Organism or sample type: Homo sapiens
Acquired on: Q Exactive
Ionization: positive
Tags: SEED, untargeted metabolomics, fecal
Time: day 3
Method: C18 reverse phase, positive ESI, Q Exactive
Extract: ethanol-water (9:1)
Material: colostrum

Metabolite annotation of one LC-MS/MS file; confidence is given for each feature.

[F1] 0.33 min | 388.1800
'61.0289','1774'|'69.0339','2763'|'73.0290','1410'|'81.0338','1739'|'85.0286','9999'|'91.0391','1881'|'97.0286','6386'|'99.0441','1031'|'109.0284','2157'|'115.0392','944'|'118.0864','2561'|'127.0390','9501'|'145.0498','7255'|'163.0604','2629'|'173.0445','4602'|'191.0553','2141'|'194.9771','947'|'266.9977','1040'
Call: Peaks explained: 173.0445 C7H9O5+, 145.0498 C6H9O4+, 127.0390 C6H7O3+, 97.0286 C5H5O2+, 85.0286 C4H5O2+, 69.0339 C4H5O+. Ion formula C14H30NO11+; adduct and structure open. Confidence 0.98.

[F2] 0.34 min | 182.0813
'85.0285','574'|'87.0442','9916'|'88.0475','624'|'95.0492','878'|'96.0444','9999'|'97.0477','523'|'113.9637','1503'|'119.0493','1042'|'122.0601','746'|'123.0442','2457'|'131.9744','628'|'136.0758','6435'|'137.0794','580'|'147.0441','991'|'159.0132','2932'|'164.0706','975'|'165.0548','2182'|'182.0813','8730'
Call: Ion formula C9H12NO3+; adduct and structure open. Confidence 1.00.

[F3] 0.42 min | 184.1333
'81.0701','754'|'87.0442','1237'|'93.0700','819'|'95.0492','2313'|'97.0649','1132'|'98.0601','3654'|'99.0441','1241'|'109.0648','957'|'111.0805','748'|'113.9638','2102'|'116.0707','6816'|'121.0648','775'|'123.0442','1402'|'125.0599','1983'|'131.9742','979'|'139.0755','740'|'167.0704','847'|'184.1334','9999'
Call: Main product ions: 116.0707 C5H10NO2+, 98.0601 C5H8NO+. Likely formula C10H17NO2 ([M+H]+, ion C10H18NO2+). Confidence 0.90.

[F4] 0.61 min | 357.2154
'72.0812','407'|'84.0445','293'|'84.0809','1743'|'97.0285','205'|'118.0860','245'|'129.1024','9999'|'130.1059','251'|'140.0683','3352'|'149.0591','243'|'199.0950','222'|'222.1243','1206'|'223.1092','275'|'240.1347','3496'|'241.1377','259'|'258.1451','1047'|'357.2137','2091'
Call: Assigned ions: 240.1347 C11H18N3O3+, 129.1024 C6H13N2O+. Ion formula C16H29N4O5+; adduct and structure open. Confidence 0.97.
Structure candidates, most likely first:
- Glu-Lys-Val, CC(C)C(NC(=O)C(CCCCN)NC(=O)C(N)CCC(=O)O)C(=O)O as [M+H-H2O]+, p=17%
- CC(C)C(NC(=O)C(CCCCN)NC(=O)C1CCC(=O)N1)C(=O)O as [M+H]+ (in silico), p=11%
- not listed, p=72%

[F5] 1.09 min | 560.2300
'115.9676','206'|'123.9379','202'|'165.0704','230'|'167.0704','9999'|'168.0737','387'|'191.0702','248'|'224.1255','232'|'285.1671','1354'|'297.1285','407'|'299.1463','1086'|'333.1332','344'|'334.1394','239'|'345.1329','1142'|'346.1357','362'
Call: Main product ions: 297.1285 C22H17O+, 167.0704 C9H11O3+. Likely formula C25H34O13 ([M+NH4]+, ion C25H38NO13+). Confidence 0.97.

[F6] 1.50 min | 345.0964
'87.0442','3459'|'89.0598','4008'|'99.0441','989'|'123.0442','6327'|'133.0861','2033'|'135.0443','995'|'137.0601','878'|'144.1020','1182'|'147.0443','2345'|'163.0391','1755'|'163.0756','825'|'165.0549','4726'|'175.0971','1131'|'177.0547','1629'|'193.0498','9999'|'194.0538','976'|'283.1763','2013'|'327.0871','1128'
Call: Assigned ions: 193.0498 C10H9O4+, 123.0442 C7H7O2+. Ion formula C18H17O7+; adduct and structure open. Confidence 1.00.

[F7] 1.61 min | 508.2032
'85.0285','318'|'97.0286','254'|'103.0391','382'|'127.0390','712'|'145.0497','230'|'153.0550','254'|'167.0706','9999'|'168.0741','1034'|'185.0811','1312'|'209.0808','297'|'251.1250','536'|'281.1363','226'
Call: Fragments: 185.0811 C9H13O4+, 167.0706 C9H11O3+, 127.0390 C6H7O3+. Likely formula C21H30O13 ([M+NH4]+, ion C21H34NO13+). Confidence 0.90.

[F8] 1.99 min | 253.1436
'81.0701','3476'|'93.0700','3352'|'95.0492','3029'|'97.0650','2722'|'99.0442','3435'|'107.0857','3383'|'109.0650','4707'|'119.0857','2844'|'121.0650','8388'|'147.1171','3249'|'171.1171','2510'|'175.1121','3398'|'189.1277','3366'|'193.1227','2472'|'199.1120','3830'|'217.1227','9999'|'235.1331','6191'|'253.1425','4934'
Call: Peaks explained: 235.1331 C14H19O3+, 217.1227 C14H17O2+, 199.1120 C14H15O+, 121.0650 C8H9O+, 109.0650 C7H9O+, 81.0701 C6H9+. Ion formula C14H21O4+; adduct and structure open. Confidence 1.00.

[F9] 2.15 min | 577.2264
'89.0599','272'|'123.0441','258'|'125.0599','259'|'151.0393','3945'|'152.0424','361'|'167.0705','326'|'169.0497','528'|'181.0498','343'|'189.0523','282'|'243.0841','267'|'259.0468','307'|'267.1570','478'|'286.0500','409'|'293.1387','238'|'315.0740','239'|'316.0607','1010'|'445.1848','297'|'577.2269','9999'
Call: Main product ions: 267.1570 C13H24NaO4+, 169.0497 C8H9O4+, 151.0393 C8H7O3+. Likely formula C27H38O12 ([M+Na]+, ion C27H38NaO12+). Confidence 0.97.
Structure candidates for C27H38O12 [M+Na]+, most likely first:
- Ssioriside, COc1cc(CC(CO)C(COC2OCC(O)C(O)C2O)Cc2cc(OC)c(O)c(OC)c2)cc(OC)c1O, p=33%
- not listed, p=67%

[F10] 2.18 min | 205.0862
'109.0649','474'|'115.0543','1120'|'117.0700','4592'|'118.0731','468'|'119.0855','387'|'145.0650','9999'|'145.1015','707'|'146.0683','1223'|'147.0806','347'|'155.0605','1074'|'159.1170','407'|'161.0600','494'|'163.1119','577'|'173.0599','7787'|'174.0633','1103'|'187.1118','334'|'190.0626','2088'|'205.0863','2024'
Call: Main product ions: 173.0599 C11H9O2+, 161.0600 C10H9O2+, 145.0650 C10H9O+, 117.0700 C9H9+, 115.0543 C9H7+, 109.0649 C7H9O+. Ion formula C12H13O3+; adduct and structure open. Confidence 1.00.

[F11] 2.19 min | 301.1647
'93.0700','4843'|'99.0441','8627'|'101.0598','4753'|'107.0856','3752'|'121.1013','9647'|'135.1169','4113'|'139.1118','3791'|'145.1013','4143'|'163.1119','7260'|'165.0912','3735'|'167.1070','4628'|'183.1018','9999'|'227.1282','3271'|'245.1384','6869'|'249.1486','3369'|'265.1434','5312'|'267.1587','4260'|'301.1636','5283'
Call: Fragments: 265.1434 C15H21O4+, 245.1384 C12H21O5+, 183.1018 C10H15O3+, 163.1119 C11H15O+, 99.0441 C5H7O2+, 93.0700 C7H9+. Ion formula C15H25O6+; adduct and structure open. Confidence 0.99.

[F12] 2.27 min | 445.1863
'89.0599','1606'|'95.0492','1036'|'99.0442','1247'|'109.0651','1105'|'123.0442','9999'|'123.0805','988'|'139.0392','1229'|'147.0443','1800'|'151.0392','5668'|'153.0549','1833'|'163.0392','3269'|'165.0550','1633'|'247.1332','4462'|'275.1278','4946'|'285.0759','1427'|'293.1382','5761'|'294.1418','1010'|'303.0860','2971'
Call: Main product ions: 293.1382 C16H21O5+, 275.1278 C16H19O4+, 247.1332 C15H19O3+, 163.0392 C9H7O3+, 151.0392 C8H7O3+, 123.0442 C7H7O2+. Ion formula C24H29O8+; adduct and structure open. Confidence 0.97.

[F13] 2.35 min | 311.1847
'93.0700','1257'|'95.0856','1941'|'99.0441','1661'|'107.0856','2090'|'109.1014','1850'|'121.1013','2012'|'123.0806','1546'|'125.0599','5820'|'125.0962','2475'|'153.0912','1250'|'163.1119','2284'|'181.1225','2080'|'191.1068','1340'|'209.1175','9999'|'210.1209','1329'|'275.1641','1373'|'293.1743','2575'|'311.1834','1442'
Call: Ion formula C17H27O5+; adduct and structure open. This ion alone may not settle the call. Confidence 0.96.

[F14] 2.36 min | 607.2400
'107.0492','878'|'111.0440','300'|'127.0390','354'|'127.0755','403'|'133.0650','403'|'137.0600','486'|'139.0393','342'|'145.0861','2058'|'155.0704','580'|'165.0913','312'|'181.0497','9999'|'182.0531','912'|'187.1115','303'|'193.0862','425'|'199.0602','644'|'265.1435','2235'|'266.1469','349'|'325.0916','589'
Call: Fragment formulas: 325.0916 C15H17O8+, 265.1435 C15H21O4+, 199.0602 C9H11O5+, 181.0497 C9H9O4+, 145.0861 C7H13O3+, 107.0492 C7H7O+. Ion formula C30H39O13+; adduct and structure open. Confidence 0.98.

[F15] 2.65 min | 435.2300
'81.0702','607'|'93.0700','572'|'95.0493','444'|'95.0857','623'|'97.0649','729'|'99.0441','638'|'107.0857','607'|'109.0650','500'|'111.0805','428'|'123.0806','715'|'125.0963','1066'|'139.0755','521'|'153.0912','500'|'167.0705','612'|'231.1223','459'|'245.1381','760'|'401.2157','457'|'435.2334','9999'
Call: Ion formula C26H36KO3+; adduct and structure open. This ion alone may not settle the call. Confidence 0.92.

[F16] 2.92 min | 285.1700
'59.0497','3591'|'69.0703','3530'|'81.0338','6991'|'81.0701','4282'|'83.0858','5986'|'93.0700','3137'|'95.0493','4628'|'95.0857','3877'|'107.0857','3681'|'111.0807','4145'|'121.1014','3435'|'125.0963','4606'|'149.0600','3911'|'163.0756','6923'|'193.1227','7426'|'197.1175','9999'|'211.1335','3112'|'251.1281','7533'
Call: Likely formula C15H24O5 ([M+H]+, ion C15H25O5+). Confidence 0.87.
Structure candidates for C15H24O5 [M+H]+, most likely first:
- CCC=CCC1C(=O)CCC1CC(=O)OCC(O)CO, p=15%
- O=C(CCCCCCCc1ccco1)OCC(O)CO (in silico), p=5%
- not listed, p=80%

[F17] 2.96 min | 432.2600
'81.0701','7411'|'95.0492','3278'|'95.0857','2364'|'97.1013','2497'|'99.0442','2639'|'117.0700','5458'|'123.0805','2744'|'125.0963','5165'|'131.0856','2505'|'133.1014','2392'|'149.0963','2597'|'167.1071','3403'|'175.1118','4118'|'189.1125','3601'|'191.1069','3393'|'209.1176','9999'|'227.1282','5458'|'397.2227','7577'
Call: Peaks explained: 397.2227 C21H33O7+, 209.1176 C12H17O3+, 117.0700 C9H9+, 81.0701 C6H9+. Likely formula C21H34O8 ([M+NH4]+, ion C21H38NO8+). Confidence 0.96.

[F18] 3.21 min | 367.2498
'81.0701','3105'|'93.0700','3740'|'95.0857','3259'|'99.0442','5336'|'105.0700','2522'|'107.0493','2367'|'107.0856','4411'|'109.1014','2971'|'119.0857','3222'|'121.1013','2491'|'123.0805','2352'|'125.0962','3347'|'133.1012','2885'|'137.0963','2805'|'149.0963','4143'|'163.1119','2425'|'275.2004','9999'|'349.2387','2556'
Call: Assigned ions: 275.2004 C18H27O2+, 107.0856 C8H11+. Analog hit: FA 18:2;O3 | [M+H-H2O]+ | delta +56.0262 | +C3H4O. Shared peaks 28, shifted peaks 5. Ion formula C21H35O5+. The scaffold is a hypothesis.

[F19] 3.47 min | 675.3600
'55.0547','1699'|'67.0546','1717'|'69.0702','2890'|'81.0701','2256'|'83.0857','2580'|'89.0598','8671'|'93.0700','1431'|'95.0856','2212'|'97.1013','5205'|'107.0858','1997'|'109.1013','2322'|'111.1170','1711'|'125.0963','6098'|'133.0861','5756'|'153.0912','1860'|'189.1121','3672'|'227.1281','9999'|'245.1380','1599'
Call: Fragment formulas: 227.1281 C12H19O4+, 189.1121 C9H17O4+, 97.1013 C7H13+, 89.0598 C4H9O2+. Ion formula C33H55O14+; adduct and structure open. Confidence 0.94.

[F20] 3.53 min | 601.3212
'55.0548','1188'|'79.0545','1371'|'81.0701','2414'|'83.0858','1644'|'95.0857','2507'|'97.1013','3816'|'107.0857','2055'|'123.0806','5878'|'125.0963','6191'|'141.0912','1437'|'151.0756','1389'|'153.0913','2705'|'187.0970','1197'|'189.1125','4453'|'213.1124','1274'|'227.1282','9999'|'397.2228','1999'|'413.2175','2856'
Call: Fragment formulas: 413.2175 C21H33O8+, 227.1282 C12H19O4+, 189.1125 C9H17O4+, 97.1013 C7H13+. Likely formula C30H48O12 ([M+H]+, ion C30H49O12+). Confidence 0.92.

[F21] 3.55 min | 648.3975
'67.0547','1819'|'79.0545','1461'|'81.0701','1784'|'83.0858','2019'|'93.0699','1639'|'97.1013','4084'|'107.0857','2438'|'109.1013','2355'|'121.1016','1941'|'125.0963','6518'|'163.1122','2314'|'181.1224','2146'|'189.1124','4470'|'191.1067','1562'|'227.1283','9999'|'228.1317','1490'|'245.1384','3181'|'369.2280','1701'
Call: Peaks explained: 227.1283 C12H19O4+, 189.1124 C9H17O4+, 97.1013 C7H13+. Likely formula C32H54O12 ([M+NH4]+, ion C32H58NO12+). Confidence 0.91.

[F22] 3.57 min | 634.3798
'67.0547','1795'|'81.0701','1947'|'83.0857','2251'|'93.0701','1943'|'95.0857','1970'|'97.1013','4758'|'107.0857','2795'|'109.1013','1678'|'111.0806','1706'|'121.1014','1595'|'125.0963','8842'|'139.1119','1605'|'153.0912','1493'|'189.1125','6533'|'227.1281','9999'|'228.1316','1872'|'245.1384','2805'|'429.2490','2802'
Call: Main product ions: 429.2490 C22H37O8+, 245.1384 C12H21O5+, 227.1281 C12H19O4+, 189.1125 C9H17O4+, 107.0857 C8H11+, 97.1013 C7H13+. Likely formula C31H52O12 ([M+NH4]+, ion C31H56NO12+). Confidence 0.95.

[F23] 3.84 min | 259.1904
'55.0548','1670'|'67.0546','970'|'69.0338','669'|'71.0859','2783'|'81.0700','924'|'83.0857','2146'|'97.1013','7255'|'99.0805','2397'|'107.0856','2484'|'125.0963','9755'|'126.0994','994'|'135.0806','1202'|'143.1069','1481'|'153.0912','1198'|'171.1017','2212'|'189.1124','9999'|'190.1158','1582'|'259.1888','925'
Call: Fragment formulas: 189.1124 C9H17O4+, 107.0856 C8H11+, 97.1013 C7H13+, 71.0859 C5H11+. Likely formula C14H26O4 ([M+H]+, ion C14H27O4+). Likely class: Fatty Acyls. Confidence 0.96.
Structure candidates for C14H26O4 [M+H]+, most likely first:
- 9-(3-methylbutoxy)-9-oxononanoic acid, CC(C)CCOC(=O)CCCCCCCC(=O)O, p=34%
- 9-oxo-9-pentoxynonanoic acid, CCCCCOC(=O)CCCCCCCC(=O)O, p=14%
- 8-hexanoyloxyoctanoic acid, CCCCCC(=O)OCCCCCCCC(=O)O (in silico), p=4%
- not listed, p=48%

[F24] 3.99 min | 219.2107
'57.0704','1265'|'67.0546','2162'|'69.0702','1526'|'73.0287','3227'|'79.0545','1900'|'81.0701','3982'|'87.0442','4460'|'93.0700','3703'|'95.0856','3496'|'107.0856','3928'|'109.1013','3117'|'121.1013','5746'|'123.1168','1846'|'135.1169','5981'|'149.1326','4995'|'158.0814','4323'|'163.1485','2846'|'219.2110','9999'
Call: Assigned ions: 149.1326 C11H17+, 135.1169 C10H15+, 81.0701 C6H9+. Ion formula C16H27+; adduct and structure open. Confidence 0.94.

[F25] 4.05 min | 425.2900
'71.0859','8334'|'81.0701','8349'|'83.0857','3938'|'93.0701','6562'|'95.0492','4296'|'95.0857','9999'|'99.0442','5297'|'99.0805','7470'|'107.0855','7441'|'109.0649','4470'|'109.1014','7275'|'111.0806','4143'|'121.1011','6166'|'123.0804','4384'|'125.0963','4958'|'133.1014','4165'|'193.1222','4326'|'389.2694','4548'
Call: Assigned ions: 99.0805 C6H11O+, 95.0857 C7H11+, 81.0701 C6H9+, 71.0859 C5H11+. Likely formula C24H40O6 ([M+H]+, ion C24H41O6+). Confidence 0.82.

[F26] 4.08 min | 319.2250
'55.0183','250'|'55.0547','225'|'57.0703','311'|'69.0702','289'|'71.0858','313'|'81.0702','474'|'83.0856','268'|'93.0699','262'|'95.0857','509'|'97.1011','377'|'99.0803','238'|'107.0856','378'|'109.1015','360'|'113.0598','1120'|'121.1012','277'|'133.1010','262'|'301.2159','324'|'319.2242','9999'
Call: No annotation.

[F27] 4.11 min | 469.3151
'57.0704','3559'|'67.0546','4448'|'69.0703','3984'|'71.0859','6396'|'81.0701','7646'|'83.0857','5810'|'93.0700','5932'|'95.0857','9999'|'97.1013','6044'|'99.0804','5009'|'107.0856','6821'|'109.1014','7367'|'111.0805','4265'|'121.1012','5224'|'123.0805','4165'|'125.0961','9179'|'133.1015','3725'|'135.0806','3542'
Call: Ion formula probably C26H45O7+. Possibly formed in the source. Confidence 0.57.

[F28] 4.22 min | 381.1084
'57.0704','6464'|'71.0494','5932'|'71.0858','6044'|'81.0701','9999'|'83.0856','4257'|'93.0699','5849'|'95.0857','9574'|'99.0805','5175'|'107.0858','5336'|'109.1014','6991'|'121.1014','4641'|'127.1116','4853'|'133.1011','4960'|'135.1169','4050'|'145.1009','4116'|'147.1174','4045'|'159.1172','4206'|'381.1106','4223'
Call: Ion C20H22KO5+; neutral C20H22O5, RDBE 10; structure open.

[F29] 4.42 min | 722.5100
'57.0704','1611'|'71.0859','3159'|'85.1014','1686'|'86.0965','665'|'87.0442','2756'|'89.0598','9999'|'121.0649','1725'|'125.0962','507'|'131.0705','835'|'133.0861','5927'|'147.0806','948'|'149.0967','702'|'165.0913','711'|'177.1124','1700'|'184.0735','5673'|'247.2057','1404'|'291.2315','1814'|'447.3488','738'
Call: Peaks explained: 184.0735 C5H15NO4P+, 71.0859 C5H11+. Level 4: C41H73NO7P+.
